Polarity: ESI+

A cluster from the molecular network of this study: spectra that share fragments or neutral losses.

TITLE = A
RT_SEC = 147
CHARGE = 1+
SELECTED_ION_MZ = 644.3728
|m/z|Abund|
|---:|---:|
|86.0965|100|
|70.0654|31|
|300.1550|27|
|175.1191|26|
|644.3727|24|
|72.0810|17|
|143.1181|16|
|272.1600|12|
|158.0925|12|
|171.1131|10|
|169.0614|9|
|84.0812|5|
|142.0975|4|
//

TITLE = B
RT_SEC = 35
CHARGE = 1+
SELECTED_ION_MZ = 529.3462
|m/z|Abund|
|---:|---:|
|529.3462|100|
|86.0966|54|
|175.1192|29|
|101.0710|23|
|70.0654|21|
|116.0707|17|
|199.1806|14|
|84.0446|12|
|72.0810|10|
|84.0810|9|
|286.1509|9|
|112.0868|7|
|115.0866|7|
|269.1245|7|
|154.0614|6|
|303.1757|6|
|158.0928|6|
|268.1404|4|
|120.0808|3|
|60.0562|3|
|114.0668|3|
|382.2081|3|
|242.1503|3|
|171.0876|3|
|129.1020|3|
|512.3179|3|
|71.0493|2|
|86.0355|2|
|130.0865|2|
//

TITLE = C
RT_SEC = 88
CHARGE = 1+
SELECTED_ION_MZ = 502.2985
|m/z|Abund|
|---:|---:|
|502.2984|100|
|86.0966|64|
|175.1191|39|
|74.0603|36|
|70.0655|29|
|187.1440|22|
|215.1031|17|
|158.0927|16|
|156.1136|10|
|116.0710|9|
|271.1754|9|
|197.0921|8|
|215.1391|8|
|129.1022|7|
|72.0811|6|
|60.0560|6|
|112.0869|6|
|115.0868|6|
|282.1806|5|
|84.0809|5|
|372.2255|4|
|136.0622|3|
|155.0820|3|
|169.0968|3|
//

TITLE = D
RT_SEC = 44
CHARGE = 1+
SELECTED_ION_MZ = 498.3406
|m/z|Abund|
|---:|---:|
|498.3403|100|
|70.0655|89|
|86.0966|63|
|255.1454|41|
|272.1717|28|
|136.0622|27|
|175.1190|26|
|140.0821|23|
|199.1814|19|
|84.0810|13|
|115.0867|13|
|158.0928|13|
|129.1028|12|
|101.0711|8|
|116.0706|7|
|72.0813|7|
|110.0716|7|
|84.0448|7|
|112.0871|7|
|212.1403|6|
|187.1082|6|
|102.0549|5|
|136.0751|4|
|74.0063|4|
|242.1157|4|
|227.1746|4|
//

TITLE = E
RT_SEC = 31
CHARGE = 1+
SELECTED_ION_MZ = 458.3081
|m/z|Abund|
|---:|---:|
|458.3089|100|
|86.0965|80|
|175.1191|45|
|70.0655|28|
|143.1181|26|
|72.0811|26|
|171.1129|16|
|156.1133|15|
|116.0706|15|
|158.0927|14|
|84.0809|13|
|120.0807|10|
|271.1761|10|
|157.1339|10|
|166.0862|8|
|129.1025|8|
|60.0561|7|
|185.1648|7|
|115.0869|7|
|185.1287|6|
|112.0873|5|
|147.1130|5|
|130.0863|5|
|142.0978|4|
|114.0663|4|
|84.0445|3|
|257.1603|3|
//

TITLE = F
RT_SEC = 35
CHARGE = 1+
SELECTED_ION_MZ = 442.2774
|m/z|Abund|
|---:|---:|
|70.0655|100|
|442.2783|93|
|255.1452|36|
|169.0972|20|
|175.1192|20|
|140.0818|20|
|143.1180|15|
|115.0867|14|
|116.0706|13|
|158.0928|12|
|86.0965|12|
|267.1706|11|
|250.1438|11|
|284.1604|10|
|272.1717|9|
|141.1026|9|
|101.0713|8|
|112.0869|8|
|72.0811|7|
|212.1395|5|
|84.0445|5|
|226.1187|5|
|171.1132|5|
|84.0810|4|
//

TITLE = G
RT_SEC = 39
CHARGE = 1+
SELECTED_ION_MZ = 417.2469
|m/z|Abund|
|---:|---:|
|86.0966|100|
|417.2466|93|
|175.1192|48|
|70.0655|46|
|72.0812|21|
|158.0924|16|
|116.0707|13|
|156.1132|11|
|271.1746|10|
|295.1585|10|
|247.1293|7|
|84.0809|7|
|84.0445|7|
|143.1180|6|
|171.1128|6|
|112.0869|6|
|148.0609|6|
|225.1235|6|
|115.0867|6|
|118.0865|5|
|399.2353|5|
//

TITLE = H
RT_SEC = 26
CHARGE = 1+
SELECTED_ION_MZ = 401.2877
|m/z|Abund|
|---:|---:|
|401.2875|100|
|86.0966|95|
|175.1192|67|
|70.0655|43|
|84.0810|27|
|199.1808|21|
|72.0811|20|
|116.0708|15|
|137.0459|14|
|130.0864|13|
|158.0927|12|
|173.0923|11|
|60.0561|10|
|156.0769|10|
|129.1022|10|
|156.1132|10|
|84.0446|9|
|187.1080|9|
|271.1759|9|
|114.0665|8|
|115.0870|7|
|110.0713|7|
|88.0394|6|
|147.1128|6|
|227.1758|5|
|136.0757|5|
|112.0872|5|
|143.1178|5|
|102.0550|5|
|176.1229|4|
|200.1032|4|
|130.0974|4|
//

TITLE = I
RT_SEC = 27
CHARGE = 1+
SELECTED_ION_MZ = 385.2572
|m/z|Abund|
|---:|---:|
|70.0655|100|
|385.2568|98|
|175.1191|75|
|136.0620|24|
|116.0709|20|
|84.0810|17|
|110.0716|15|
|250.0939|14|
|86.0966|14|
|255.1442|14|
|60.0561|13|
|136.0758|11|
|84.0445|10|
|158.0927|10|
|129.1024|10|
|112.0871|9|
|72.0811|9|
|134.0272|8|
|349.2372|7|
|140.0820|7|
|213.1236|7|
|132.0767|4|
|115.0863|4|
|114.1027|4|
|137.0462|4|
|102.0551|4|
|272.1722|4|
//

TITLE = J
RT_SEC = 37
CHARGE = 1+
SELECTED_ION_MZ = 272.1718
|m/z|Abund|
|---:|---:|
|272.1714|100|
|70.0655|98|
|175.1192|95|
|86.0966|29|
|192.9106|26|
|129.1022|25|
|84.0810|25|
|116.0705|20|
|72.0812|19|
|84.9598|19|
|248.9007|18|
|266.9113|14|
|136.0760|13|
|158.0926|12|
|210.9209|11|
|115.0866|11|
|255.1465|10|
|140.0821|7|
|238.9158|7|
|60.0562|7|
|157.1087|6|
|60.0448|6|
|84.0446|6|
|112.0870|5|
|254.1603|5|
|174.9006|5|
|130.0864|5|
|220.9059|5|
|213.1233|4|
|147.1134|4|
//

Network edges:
I to D: +113.0833, +C6H11NO
J to I: +113.0854, +C6H11NO
F to D: +56.0631, +C4H8
D to B: +31.0056, +HNO
F to E: +16.0307, +CH4
H to E: +57.0204, +C2H3NO
E to A: +186.0647, +C7H10N2O4
G to A: +227.1259, +C10H17N3O3
G to C: +85.0517, +C4H7NO

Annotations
I: Level 3: C17H32N6O4 | [M+H]+ | N(CCCC(NC(=O)C1CCCN1C(=O)C(N)C(C)CC)C(=O)O)=C(N)N or isomer
D: Ion formula C23H44N7O5+; adduct and structure open.
J: C11H22N5O3+; most likely C11H21N5O3 as [M+H]+. No structure assigned.
F: Peaks explained: 255.1452 C11H19N4O3+, 169.0972 C8H13N2O2+, 70.0655 C4H8N+. C19H36N7O5+; most likely C19H35N7O5 as [M+H]+. No structure assigned.
B: Fragment formulas: 175.1192 C6H15N4O2+, 101.0710 C4H9N2O+, 86.0966 C5H12N+. C23H45N8O6+; most likely C23H44N8O6 as [M+H]+. No structure assigned. Likely class: Polypeptides.
E: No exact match. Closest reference: leucylisoleucylarginine, CCC(C)C(NC(=O)C(N)CC(C)C)C(=O)NC(CCCN=C(N)N)C(=O)O ([M+H]+ 401.2871), shifted by +57.0215 (+C2H3NO). (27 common, 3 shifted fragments) Formula C20H39N7O5, [M+H]+. The formula is firmer than the structure.
H: Marker ions: 86.0966 leucine/isoleucine immonium. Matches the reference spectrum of leucylisoleucylarginine. Formula C18H36N6O4, ion [M+H]+, structure CCC(C)C(NC(=O)C(N)CC(C)C)C(=O)NC(CCCN=C(N)N)C(=O)O. The isomer leucylleucylarginine (CC(C)CC(N)C(=O)NC(CC(C)C)C(=O)NC(CCCN=C(N)N)C(=O)O) fits about as well.
A: Peaks explained: 300.1550 C13H22N3O5+, 86.0965 C5H12N+, 70.0654 C4H8N+. Ion formula C27H50N9O9+; adduct and structure open.
G: C17H33N6O6+; most likely C17H32N6O6 as [M+H]+. No structure assigned. Likely class: Polypeptides.
C: Fragments: 175.1191 C6H15N4O2+, 86.0966 C5H12N+. C21H40N7O7+; most likely C21H39N7O7 as [M+H]+. No structure assigned. Likely class: Carboxylic acids and derivatives.
